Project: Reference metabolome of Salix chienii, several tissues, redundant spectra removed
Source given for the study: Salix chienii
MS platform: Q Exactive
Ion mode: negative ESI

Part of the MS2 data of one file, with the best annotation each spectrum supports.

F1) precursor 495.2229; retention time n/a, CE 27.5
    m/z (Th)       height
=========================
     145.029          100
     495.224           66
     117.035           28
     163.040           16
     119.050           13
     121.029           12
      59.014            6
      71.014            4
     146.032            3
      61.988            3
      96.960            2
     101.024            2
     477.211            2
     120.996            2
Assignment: C25H35O10-; most likely C25H36O10 as [M-H]-. No structure assigned. (p = 0.98).
Fragment ions: 59.014 C2H3O2- | 71.014 C3H3O2- | 117.035 C8H5O- | 119.050 C8H7O- | 121.029 C7H5O2- | 145.029 C9H5O2- | 163.040 C9H7O3- | 495.224 C25H35O10- (precursor)

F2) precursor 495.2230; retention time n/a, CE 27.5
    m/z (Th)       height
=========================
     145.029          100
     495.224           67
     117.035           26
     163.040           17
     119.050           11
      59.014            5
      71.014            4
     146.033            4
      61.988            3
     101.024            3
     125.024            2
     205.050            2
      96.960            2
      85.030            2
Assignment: C25H35O10-; most likely C25H36O10 as [M-H]-. No structure assigned. (p = 0.98).
Fragment ions: 59.014 C2H3O2- | 71.014 C3H3O2- | 117.035 C8H5O- | 119.050 C8H7O- | 145.029 C9H5O2- | 163.040 C9H7O3- | 495.224 C25H35O10- (precursor)

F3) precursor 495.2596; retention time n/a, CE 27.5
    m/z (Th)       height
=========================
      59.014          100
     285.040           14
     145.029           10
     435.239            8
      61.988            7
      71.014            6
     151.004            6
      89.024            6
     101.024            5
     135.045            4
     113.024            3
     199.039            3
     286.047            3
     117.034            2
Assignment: C26H39O9-; most likely C26H40O9 as [M-H]-. No structure assigned. Class: Prenol lipids. (p = 0.92).
Fragment ions: 59.014 C2H3O2- | 71.014 C3H3O2- | 89.024 C3H5O3- | 101.024 C4H5O3- | 145.029 C9H5O2- | 435.239 C24H35O7- loss of C2H4O2

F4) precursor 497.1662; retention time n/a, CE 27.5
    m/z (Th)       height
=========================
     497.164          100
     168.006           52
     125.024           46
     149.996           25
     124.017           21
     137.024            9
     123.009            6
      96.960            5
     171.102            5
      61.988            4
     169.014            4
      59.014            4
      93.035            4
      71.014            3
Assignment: Unassigned.

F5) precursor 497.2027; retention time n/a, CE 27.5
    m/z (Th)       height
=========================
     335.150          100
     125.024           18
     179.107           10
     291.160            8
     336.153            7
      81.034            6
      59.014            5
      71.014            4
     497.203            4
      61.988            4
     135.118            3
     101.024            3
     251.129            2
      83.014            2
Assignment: C24H33O11-; most likely C24H34O11 as [M-H]-. No structure assigned. (p = 0.82).
Fragment ions: 59.014 C2H3O2- | 71.014 C3H3O2- | 81.034 C5H5O- | 125.024 C6H5O3- | 179.107 C11H15O2- | 291.160 C17H23O4- | 335.150 C18H23O6- | 497.203 C24H33O11- (precursor)
